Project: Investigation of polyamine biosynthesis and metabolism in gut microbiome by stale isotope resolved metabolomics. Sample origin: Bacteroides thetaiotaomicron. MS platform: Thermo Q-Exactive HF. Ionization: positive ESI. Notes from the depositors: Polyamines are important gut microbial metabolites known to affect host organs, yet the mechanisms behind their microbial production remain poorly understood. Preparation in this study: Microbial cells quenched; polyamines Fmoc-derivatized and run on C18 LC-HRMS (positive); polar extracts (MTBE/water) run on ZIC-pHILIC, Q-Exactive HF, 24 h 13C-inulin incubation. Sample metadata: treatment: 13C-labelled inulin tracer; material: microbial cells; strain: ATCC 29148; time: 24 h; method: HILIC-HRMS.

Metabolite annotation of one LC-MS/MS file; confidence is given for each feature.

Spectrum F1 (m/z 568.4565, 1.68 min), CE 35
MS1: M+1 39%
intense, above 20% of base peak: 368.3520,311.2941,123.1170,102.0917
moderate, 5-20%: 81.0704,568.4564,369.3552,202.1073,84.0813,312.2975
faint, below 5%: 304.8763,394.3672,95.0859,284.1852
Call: Ion C33H62NO6+, likely [M+H]+ of C33H61NO6; structure open. Likely class: Fatty Acyls.
Structure candidates for C33H61NO6 [M+H]+, most likely first: CCCCCCCCCCCCCCCCCC(=O)OCCN1C(C)(C)CC(OC(=O)CCC(=O)O)CC1(C)C (in silico) (0.22); none of these (0.78)
Assigned peaks: m/z 81.0704 C6H9+; m/z 84.0813 C5H10N+; m/z 102.0917 C5H12NO+; m/z 123.1170 C9H15+; m/z 202.1073 C9H16NO4+; m/z 368.3520 C23H46NO2+; m/z 568.4564 precursor

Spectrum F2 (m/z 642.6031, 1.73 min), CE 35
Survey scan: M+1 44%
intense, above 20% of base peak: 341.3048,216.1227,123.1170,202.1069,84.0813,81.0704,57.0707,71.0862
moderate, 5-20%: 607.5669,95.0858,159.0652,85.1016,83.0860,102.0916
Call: Ion formula C39H80NO5+; adduct and structure open. Likely class: Glycerolipids.
Assigned peaks: m/z 57.0707 C4H9+; m/z 71.0862 C5H11+; m/z 81.0704 C6H9+; m/z 83.0860 C6H11+; m/z 85.1016 C6H13+; m/z 95.0858 C7H11+; m/z 123.1170 C9H15+; m/z 159.0652 C7H11O4+; m/z 202.1069 C9H16NO4+; m/z 216.1227 C10H18NO4+; m/z 341.3048 C21H41O3+; m/z 607.5669 C39H75O4+

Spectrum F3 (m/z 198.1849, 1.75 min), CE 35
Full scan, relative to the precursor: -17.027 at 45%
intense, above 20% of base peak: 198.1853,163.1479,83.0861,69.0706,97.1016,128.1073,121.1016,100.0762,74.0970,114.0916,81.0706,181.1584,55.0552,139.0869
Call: Ion formula C12H24NO+; adduct and structure open.
Assigned peaks: m/z 55.0552 C4H7+; m/z 69.0706 C5H9+; m/z 74.0970 C4H12N+; m/z 81.0706 C6H9+; m/z 83.0861 C6H11+; m/z 97.1016 C7H13+; m/z 100.0762 C5H10NO+; m/z 114.0916 C6H12NO+; m/z 121.1016 C9H13+; m/z 128.1073 C7H14NO+; m/z 163.1479 C12H19+; m/z 181.1584 C12H21O+; m/z 198.1853 precursor

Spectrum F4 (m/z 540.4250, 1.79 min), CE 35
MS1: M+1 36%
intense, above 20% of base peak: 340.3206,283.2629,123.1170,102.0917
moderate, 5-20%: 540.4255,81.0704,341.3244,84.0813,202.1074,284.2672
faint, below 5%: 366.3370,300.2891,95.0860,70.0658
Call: Ion formula C31H58NO6+; adduct and structure open. Likely class: Fatty Acyls.
Assigned peaks: m/z 81.0704 C6H9+; m/z 84.0813 C5H10N+; m/z 102.0917 C5H12NO+; m/z 123.1170 C9H15+; m/z 202.1074 C9H16NO4+; m/z 283.2629 C18H35O2+; m/z 340.3206 C21H42NO2+; m/z 366.3370 C23H44NO2+; m/z 540.4255 precursor

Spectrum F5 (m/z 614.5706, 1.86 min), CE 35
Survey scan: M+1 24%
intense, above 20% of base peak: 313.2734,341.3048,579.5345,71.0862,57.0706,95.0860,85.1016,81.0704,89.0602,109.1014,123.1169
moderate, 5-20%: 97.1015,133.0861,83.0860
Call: Ion formula C37H76NO5+; adduct and structure open. Likely class: Glycerolipids.
Assigned peaks: m/z 57.0706 C4H9+; m/z 71.0862 C5H11+; m/z 81.0704 C6H9+; m/z 83.0860 C6H11+; m/z 85.1016 C6H13+; m/z 95.0860 C7H11+; m/z 97.1015 C7H13+; m/z 109.1014 C8H13+; m/z 123.1169 C9H15+; m/z 313.2734 C19H37O3+; m/z 341.3048 C21H41O3+; m/z 579.5345 C37H71O4+

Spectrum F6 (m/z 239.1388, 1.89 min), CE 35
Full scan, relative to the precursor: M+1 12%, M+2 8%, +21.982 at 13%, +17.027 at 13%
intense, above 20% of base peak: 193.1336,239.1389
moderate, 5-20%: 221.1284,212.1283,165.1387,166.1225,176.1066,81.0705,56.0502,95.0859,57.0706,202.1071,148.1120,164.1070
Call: Ion formula C12H19N2O3+; adduct and structure open. Likely class: Carboxylic acids and derivatives.
Structure candidates for C12H18N2O3 [M+H]+, most likely first: O=C(O)C1C2CNCC(C2)C2CCCC(=O)N21 (0.04); 2-amino-6-(2-formyl-5-methylpyrrol-1-yl)hexanoic acid, Cc1ccc(C=O)n1CCCCC(N)C(=O)O (in silico) (0.04); O=C(O)C1CC2(CN1)CC1(CCCC1)NC2=O (0.03); none of these (0.89)
Assigned peaks: m/z 56.0502 C3H6N+; m/z 57.0706 C4H9+; m/z 81.0705 C6H9+; m/z 95.0859 C7H11+; m/z 148.1120 C10H14N+; m/z 164.1070 C10H14NO+; m/z 165.1387 C10H17N2+; m/z 166.1225 C10H16NO+; m/z 176.1066 C11H14NO+; m/z 193.1336 C11H17N2O+; m/z 212.1283 C11H18NO3+; m/z 221.1284 C12H17N2O2+; m/z 239.1389 precursor

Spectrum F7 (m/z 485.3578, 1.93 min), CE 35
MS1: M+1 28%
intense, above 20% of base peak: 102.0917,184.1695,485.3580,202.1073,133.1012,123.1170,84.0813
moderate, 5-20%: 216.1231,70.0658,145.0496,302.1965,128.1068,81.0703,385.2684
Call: Ion C26H49N2O6+, likely [M+H]+ of C26H48N2O6; structure open.
Structure candidates for C26H48N2O6 [M+H]+, most likely first: CC1(C)CC(OC(=O)CCC(=O)OC2CC(C)(C)N(CCO)C(C)(C)C2)CC(C)(C)N1CCO (0.15); CC1(C)CC(O)CC(C)(C)N1CCOC(=O)CCC(=O)OCCN1C(C)(C)CC(O)CC1(C)C (in silico) (0.05); none of these (0.80)
Assigned peaks: m/z 70.0658 C4H8N+; m/z 81.0703 C6H9+; m/z 84.0813 C5H10N+; m/z 102.0917 C5H12NO+; m/z 123.1170 C9H15+; m/z 128.1068 C7H14NO+; m/z 133.1012 C10H13+; m/z 145.0496 C6H9O4+; m/z 184.1695 C11H22NO+; m/z 202.1073 C9H16NO4+; m/z 216.1231 C10H18NO4+; m/z 302.1965 C15H28NO5+; m/z 485.3580 precursor

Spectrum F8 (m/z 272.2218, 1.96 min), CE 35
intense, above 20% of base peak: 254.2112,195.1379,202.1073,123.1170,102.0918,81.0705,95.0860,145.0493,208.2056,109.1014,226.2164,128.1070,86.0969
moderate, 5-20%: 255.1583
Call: Ion formula C15H30NO3+; adduct and structure open.
Assigned peaks: m/z 81.0705 C6H9+; m/z 86.0969 C5H12N+; m/z 95.0860 C7H11+; m/z 102.0918 C5H12NO+; m/z 109.1014 C8H13+; m/z 123.1170 C9H15+; m/z 128.1070 C7H14NO+; m/z 195.1379 C12H19O2+; m/z 208.2056 C14H26N+; m/z 226.2164 C14H28NO+; m/z 254.2112 C15H28NO2+

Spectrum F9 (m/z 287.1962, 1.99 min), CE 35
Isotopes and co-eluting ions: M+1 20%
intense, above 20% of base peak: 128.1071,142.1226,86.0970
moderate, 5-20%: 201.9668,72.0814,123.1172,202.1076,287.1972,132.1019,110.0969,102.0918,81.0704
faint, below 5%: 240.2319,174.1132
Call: Ion C14H27N2O4+, likely [M+H]+ of C14H26N2O4; structure open.
Assigned peaks: m/z 72.0814 C4H10N+; m/z 81.0704 C6H9+; m/z 86.0970 C5H12N+; m/z 102.0918 C5H12NO+; m/z 110.0969 C7H12N+; m/z 123.1172 C9H15+; m/z 128.1071 C7H14NO+; m/z 132.1019 C6H14NO2+; m/z 142.1226 C8H16NO+; m/z 174.1132 C8H16NO3+; m/z 202.1076 C9H16NO4+; m/z 287.1972 precursor

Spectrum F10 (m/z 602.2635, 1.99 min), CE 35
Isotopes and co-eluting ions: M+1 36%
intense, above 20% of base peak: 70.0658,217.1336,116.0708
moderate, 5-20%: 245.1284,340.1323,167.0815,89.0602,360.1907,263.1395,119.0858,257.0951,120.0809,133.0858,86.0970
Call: Ion C29H40N5O7S+, likely [M+H]+ of C29H39N5O7S; structure open. Likely class: Polypeptides.
Structure candidates for C29H39N5O7S [M+H]+, most likely first: CSCCC(NC(=O)C1CCC(=O)N1)C(=O)N1CCCC1C(=O)NC(Cc1ccccc1)C(=O)N1CCCC1C(=O)O (in silico) (0.21); none of these (0.79)
Assigned peaks: m/z 70.0658 C4H8N+; m/z 86.0970 C5H12N+; m/z 116.0708 C5H10NO2+; m/z 119.0858 C9H11+; m/z 120.0809 C8H10N+; m/z 167.0815 C8H11N2O2+; m/z 217.1336 C13H17N2O+; m/z 245.1284 C14H17N2O2+; m/z 263.1395 C14H19N2O3+; m/z 340.1323 C15H22N3O4S+

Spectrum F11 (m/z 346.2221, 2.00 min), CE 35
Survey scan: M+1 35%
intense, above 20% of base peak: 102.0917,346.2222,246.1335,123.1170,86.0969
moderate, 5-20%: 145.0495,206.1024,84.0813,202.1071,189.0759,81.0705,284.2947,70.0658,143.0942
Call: Ion C17H32NO6+, likely [M+H]+ of C17H31NO6; structure open.
Structure candidates for C17H31NO6 [M+H]+, most likely first: CC1(C)CC(O)CC(C)(C)N1CCOC(=O)CCC(=O)OCCO (in silico) (0.13); none of these (0.87)
Assigned peaks: m/z 70.0658 C4H8N+; m/z 81.0705 C6H9+; m/z 84.0813 C5H10N+; m/z 86.0969 C5H12N+; m/z 102.0917 C5H12NO+; m/z 123.1170 C9H15+; m/z 145.0495 C6H9O4+; m/z 189.0759 C8H13O5+; m/z 202.1071 C9H16NO4+; m/z 206.1024 C8H16NO5+; m/z 246.1335 C11H20NO5+; m/z 346.2222 precursor

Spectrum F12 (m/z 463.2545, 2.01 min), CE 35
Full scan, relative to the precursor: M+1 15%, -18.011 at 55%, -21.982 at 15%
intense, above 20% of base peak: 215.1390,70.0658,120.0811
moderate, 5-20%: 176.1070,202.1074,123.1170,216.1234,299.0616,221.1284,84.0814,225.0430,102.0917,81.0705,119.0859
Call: Ion C23H35N4O6+, likely [M+H]+ of C23H34N4O6; structure open.
Assigned peaks: m/z 70.0658 C4H8N+; m/z 81.0705 C6H9+; m/z 84.0814 C5H10N+; m/z 102.0917 C5H12NO+; m/z 119.0859 C9H11+; m/z 120.0811 C8H10N+; m/z 123.1170 C9H15+; m/z 176.1070 C11H14NO+; m/z 202.1074 C9H16NO4+; m/z 215.1390 C10H19N2O3+; m/z 216.1234 C10H18NO4+; m/z 221.1284 C12H17N2O2+

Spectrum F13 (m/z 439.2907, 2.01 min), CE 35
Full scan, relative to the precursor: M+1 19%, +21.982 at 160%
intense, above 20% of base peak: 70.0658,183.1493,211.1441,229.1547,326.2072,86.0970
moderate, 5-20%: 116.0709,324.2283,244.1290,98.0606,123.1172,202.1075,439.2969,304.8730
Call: Ion C22H39N4O5+, likely [M+H]+ of C22H38N4O5; structure open. Likely class: Polypeptides.
Structure candidates for C22H38N4O5 [M+H]+, most likely first: CC(C)CC(N)C(=O)N1CCCC1C(=O)N1CCCC1C(=O)NC(CC(C)C)C(=O)O (0.04); CCC(C)C(NC(=O)C1CCCN1C(=O)C1CCCN1C(=O)C(N)CC(C)C)C(=O)O (in silico) (0.04); CCC(C)C(N)C(=O)N1CCCC1C(=O)N1CCCC1C(=O)NC(C(=O)O)C(C)CC (in silico) (0.03); CCC(C)C(N)C(=O)N1CCCC1C(=O)N1CCCC1C(=O)NC(CC(C)C)C(=O)O (in silico) (0.03); none of these (0.86)
Assigned peaks: m/z 70.0658 C4H8N+; m/z 86.0970 C5H12N+; m/z 98.0606 C5H8NO+; m/z 116.0709 C5H10NO2+; m/z 123.1172 C9H15+; m/z 183.1493 C10H19N2O+; m/z 202.1075 C9H16NO4+; m/z 211.1441 C11H19N2O2+; m/z 229.1547 C11H21N2O3+; m/z 244.1290 C10H18N3O4+; m/z 324.2283 C17H30N3O3+; m/z 326.2072 C16H28N3O4+; m/z 439.2969 precursor

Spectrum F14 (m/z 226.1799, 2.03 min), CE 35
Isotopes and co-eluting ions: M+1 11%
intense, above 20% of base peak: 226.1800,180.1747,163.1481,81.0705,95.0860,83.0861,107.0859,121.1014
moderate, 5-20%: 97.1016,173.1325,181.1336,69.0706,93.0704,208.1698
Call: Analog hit: FA 13:1;O2 | [M+H-H2O]+ | delta -0.9840 | +HN -O. Ion formula C13H24NO2+. Treat the relationship as a lead only.
Assigned peaks: m/z 69.0706 C5H9+; m/z 81.0705 C6H9+; m/z 83.0861 C6H11+; m/z 93.0704 C7H9+; m/z 95.0860 C7H11+; m/z 97.1016 C7H13+; m/z 107.0859 C8H11+; m/z 121.1014 C9H13+; m/z 163.1481 C12H19+; m/z 180.1747 C12H22N+; m/z 226.1800 precursor

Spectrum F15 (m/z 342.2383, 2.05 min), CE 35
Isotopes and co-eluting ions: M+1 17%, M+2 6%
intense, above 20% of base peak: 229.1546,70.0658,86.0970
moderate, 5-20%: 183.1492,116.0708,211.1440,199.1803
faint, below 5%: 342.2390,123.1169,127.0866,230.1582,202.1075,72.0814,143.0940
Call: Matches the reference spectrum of diprotin A. Formula C17H31N3O4, ion [M+H]+, structure CCC(C)C(N)C(=O)N1CCCC1C(=O)NC(C(=O)O)C(C)CC. Regioisomers cannot be ruled out by MS2. Class: Carboxylic acids and derivatives.
Assigned peaks: m/z 70.0658 C4H8N+; m/z 72.0814 C4H10N+; m/z 86.0970 C5H12N+; m/z 116.0708 C5H10NO2+; m/z 183.1492 C10H19N2O+; m/z 211.1440 C11H19N2O2+; m/z 229.1546 C11H21N2O3+; m/z 342.2390 precursor

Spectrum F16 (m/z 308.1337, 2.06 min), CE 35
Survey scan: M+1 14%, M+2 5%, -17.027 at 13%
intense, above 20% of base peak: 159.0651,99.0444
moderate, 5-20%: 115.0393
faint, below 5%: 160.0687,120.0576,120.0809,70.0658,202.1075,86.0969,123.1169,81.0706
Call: Ion formula C12H22NO8+; adduct and structure open.
Assigned peaks: m/z 99.0444 C5H7O2+; m/z 115.0393 C5H7O3+; m/z 159.0651 C7H11O4+

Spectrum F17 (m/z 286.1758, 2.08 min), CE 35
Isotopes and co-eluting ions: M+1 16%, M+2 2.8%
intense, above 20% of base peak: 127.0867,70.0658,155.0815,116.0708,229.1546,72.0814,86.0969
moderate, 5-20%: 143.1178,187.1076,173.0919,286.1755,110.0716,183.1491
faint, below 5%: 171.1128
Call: Ion formula C13H24N3O4+; adduct and structure open.
Assigned peaks: m/z 70.0658 C4H8N+; m/z 72.0814 C4H10N+; m/z 86.0969 C5H12N+; m/z 110.0716 C5H8N3+; m/z 116.0708 C5H10NO2+; m/z 127.0867 C6H11N2O+; m/z 143.1178 C7H15N2O+; m/z 155.0815 C7H11N2O2+; m/z 171.1128 C8H15N2O2+; m/z 173.0919 C7H13N2O3+; m/z 183.1491 C10H19N2O+; m/z 187.1076 C8H15N2O3+; m/z 229.1546 C11H21N2O3+; m/z 286.1755 precursor

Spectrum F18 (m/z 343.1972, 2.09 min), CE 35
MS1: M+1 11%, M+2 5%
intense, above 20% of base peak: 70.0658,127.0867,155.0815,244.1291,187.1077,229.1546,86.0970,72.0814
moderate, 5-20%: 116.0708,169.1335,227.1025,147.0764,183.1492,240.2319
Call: Ion C15H27N4O5+, likely [M+H]+ of C15H26N4O5; structure open.
Assigned peaks: m/z 70.0658 C4H8N+; m/z 72.0814 C4H10N+; m/z 86.0970 C5H12N+; m/z 116.0708 C5H10NO2+; m/z 127.0867 C6H11N2O+; m/z 147.0764 C5H11N2O3+; m/z 155.0815 C7H11N2O2+; m/z 169.1335 C9H17N2O+; m/z 183.1492 C10H19N2O+; m/z 187.1077 C8H15N2O3+; m/z 227.1025 C10H15N2O4+; m/z 229.1546 C11H21N2O3+; m/z 244.1291 C10H18N3O4+

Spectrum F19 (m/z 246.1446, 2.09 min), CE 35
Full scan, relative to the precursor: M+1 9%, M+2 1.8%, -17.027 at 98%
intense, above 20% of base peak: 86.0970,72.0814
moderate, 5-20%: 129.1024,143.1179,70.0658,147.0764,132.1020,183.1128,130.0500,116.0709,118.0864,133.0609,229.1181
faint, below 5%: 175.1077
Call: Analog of Gly-Ile (CCC(C)C(NC(=O)CN)C(=O)O); mass difference +57.0215, +C2H3NO. Ion C10H20N3O4+, neutral C10H19N3O4. The formula is firmer than the structure.
Assigned peaks: m/z 70.0658 C4H8N+; m/z 72.0814 C4H10N+; m/z 86.0970 C5H12N+; m/z 116.0709 C5H10NO2+; m/z 118.0864 C5H12NO2+; m/z 129.1024 C6H13N2O+; m/z 130.0500 C5H8NO3+; m/z 132.1020 C6H14NO2+; m/z 143.1179 C7H15N2O+; m/z 175.1077 C7H15N2O3+; m/z 183.1128 C9H15N2O2+; m/z 229.1181 C10H17N2O4+

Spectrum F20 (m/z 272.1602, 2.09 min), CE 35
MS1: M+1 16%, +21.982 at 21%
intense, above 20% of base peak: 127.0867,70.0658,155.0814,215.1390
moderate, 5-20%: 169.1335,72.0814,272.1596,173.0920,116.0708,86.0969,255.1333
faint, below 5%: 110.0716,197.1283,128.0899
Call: Ion formula C12H22N3O4+; adduct and structure open. Likely class: Polypeptides.
Assigned peaks: m/z 70.0658 C4H8N+; m/z 72.0814 C4H10N+; m/z 86.0969 C5H12N+; m/z 116.0708 C5H10NO2+; m/z 127.0867 C6H11N2O+; m/z 155.0814 C7H11N2O2+; m/z 169.1335 C9H17N2O+; m/z 173.0920 C7H13N2O3+; m/z 215.1390 C10H19N2O3+; m/z 272.1596 precursor

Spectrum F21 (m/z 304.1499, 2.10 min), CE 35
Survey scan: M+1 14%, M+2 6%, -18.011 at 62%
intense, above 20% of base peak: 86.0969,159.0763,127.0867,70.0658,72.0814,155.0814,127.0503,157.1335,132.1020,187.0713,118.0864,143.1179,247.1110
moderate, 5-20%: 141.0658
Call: Ion C12H22N3O6+, likely [M+H]+ of C12H21N3O6; structure open.
Assigned peaks: m/z 70.0658 C4H8N+; m/z 72.0814 C4H10N+; m/z 86.0969 C5H12N+; m/z 118.0864 C5H12NO2+; m/z 127.0503 C5H7N2O2+; m/z 127.0867 C6H11N2O+; m/z 132.1020 C6H14NO2+; m/z 141.0658 C6H9N2O2+; m/z 143.1179 C7H15N2O+; m/z 155.0814 C7H11N2O2+; m/z 157.1335 C8H17N2O+; m/z 159.0763 C6H11N2O3+; m/z 187.0713 C7H11N2O4+

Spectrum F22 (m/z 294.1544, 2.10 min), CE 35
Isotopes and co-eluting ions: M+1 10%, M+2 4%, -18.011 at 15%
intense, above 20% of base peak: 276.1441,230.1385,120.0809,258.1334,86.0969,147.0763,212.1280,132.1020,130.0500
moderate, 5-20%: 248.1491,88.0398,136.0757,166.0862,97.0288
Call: Ion C12H24NO7+, likely [M+H]+ of C12H23NO7; structure open. Likely class: Carboxylic acids and derivatives.
Assigned peaks: m/z 86.0969 C5H12N+; m/z 88.0398 C3H6NO2+; m/z 97.0288 C5H5O2+; m/z 120.0809 C8H10N+; m/z 130.0500 C5H8NO3+; m/z 132.1020 C6H14NO2+; m/z 136.0757 C8H10NO+; m/z 166.0862 C9H12NO2+; m/z 212.1280 C11H18NO3+; m/z 230.1385 C11H20NO4+; m/z 248.1491 C11H22NO5+; m/z 258.1334 C12H20NO5+; m/z 276.1441 C12H22NO6+

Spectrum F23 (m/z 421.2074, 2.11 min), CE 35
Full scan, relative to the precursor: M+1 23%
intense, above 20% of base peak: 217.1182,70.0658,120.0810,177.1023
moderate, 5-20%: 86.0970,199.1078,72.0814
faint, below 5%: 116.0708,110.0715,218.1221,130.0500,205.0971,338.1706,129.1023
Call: Ion C20H29N4O6+, likely [M+H]+ of C20H28N4O6; structure open. Likely class: Polypeptides.
Structure candidates for C20H28N4O6 [M+H]+, most likely first: CC(O)C(NC(=O)C1CCCN1C(=O)C(Cc1ccccc1)NC(=O)CN)C(=O)O (in silico) (0.20); none of these (0.80)
Assigned peaks: m/z 70.0658 C4H8N+; m/z 72.0814 C4H10N+; m/z 86.0970 C5H12N+; m/z 116.0708 C5H10NO2+; m/z 120.0810 C8H10N+; m/z 177.1023 C10H13N2O+; m/z 199.1078 C9H15N2O3+; m/z 217.1182 C9H17N2O4+

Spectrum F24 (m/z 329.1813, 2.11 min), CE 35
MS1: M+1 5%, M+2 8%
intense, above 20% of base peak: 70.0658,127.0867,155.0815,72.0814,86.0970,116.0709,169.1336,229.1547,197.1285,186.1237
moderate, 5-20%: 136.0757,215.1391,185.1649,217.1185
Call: Ion C14H25N4O5+, likely [M+H]+ of C14H24N4O5; structure open. Likely class: Polypeptides.
Assigned peaks: m/z 70.0658 C4H8N+; m/z 72.0814 C4H10N+; m/z 86.0970 C5H12N+; m/z 116.0709 C5H10NO2+; m/z 127.0867 C6H11N2O+; m/z 136.0757 C8H10NO+; m/z 155.0815 C7H11N2O2+; m/z 169.1336 C9H17N2O+; m/z 185.1649 C10H21N2O+; m/z 186.1237 C8H16N3O2+; m/z 197.1285 C10H17N2O2+; m/z 215.1391 C10H19N2O3+; m/z 217.1185 C9H17N2O4+; m/z 229.1547 C11H21N2O3+

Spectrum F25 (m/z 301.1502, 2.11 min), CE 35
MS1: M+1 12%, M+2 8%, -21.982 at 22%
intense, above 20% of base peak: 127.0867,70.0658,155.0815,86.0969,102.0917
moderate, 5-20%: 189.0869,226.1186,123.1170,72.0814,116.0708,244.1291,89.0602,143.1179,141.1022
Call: Ion C12H21N4O5+, likely [M+H]+ of C12H20N4O5; structure open. Likely class: Polypeptides.
Assigned peaks: m/z 70.0658 C4H8N+; m/z 72.0814 C4H10N+; m/z 86.0969 C5H12N+; m/z 89.0602 C4H9O2+; m/z 102.0917 C5H12NO+; m/z 116.0708 C5H10NO2+; m/z 123.1170 C9H15+; m/z 127.0867 C6H11N2O+; m/z 141.1022 C7H13N2O+; m/z 143.1179 C7H15N2O+; m/z 155.0815 C7H11N2O2+; m/z 189.0869 C7H13N2O4+; m/z 226.1186 C10H16N3O3+; m/z 244.1291 C10H18N3O4+

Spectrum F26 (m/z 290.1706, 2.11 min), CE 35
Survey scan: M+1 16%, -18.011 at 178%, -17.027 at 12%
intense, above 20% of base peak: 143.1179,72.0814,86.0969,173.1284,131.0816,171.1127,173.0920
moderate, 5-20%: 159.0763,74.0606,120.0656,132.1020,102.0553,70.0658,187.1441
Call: Ion C12H24N3O5+, likely [M+H]+ of C12H23N3O5; structure open.
Structure candidates for C12H23N3O5 [M+H]+, most likely first: Gly-Thr-Ile, CCC(C)C(NC(=O)C(NC(=O)CN)C(C)O)C(=O)O (0.08); Ser-Ala-Ile, CCC(C)C(NC(=O)C(C)NC(=O)C(N)CO)C(=O)O (0.04); Gly-Ile-Thr, CCC(C)C(NC(=O)CN)C(=O)NC(C(=O)O)C(C)O (0.04); none of these (0.84)
Assigned peaks: m/z 70.0658 C4H8N+; m/z 72.0814 C4H10N+; m/z 74.0606 C3H8NO+; m/z 86.0969 C5H12N+; m/z 102.0553 C4H8NO2+; m/z 120.0656 C4H10NO3+; m/z 131.0816 C5H11N2O2+; m/z 132.1020 C6H14NO2+; m/z 143.1179 C7H15N2O+; m/z 159.0763 C6H11N2O3+; m/z 171.1127 C8H15N2O2+; m/z 173.0920 C7H13N2O3+; m/z 173.1284 C8H17N2O2+; m/z 187.1441 C9H19N2O2+

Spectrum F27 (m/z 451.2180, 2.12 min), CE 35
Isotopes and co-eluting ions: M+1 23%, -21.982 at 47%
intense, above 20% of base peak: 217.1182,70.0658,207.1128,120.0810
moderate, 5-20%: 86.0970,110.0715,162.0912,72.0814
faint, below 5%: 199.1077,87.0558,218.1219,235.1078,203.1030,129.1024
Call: Ion formula C21H31N4O7+; adduct and structure open. Likely class: Polypeptides.
Assigned peaks: m/z 70.0658 C4H8N+; m/z 72.0814 C4H10N+; m/z 86.0970 C5H12N+; m/z 110.0715 C5H8N3+; m/z 120.0810 C8H10N+; m/z 162.0912 C10H12NO+; m/z 199.1077 C9H15N2O3+; m/z 207.1128 C11H15N2O2+; m/z 217.1182 C9H17N2O4+

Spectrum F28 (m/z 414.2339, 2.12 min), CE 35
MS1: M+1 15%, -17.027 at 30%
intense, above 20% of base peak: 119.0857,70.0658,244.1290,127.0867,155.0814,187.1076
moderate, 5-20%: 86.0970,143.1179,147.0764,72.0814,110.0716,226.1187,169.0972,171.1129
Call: Ion C18H32N5O6+, likely [M+H]+ of C18H31N5O6; structure open. Likely class: Polypeptides.
Assigned peaks: m/z 70.0658 C4H8N+; m/z 72.0814 C4H10N+; m/z 86.0970 C5H12N+; m/z 110.0716 C5H8N3+; m/z 119.0857 C9H11+; m/z 127.0867 C6H11N2O+; m/z 143.1179 C7H15N2O+; m/z 147.0764 C5H11N2O3+; m/z 155.0814 C7H11N2O2+; m/z 169.0972 C8H13N2O2+; m/z 171.1129 C8H15N2O2+; m/z 187.1076 C8H15N2O3+; m/z 226.1187 C10H16N3O3+; m/z 244.1290 C10H18N3O4+

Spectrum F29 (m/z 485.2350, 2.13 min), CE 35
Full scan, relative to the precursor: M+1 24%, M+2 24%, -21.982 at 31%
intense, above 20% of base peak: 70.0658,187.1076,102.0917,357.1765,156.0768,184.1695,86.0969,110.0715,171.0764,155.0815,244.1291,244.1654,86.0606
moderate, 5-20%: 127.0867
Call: Ion C20H33N6O8+, likely [M+H]+ of C20H32N6O8; structure open. Likely class: Polypeptides.
Assigned peaks: m/z 70.0658 C4H8N+; m/z 86.0606 C4H8NO+; m/z 86.0969 C5H12N+; m/z 102.0917 C5H12NO+; m/z 110.0715 C5H8N3+; m/z 127.0867 C6H11N2O+; m/z 155.0815 C7H11N2O2+; m/z 156.0768 C6H10N3O2+; m/z 171.0764 C7H11N2O3+; m/z 184.1695 C11H22NO+; m/z 187.1076 C8H15N2O3+; m/z 244.1291 C10H18N3O4+; m/z 244.1654 C11H22N3O3+; m/z 357.1765 C15H25N4O6+

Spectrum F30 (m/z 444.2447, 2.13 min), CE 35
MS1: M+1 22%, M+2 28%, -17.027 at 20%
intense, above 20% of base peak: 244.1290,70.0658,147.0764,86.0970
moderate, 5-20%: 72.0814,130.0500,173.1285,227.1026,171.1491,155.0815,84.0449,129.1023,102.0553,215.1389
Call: Ion C19H34N5O7+, likely [M+H]+ of C19H33N5O7; structure open.
Assigned peaks: m/z 70.0658 C4H8N+; m/z 72.0814 C4H10N+; m/z 84.0449 C4H6NO+; m/z 86.0970 C5H12N+; m/z 102.0553 C4H8NO2+; m/z 129.1023 C6H13N2O+; m/z 130.0500 C5H8NO3+; m/z 147.0764 C5H11N2O3+; m/z 155.0815 C7H11N2O2+; m/z 171.1491 C9H19N2O+; m/z 173.1285 C8H17N2O2+; m/z 215.1389 C10H19N2O3+; m/z 227.1026 C10H15N2O4+; m/z 244.1290 C10H18N3O4+
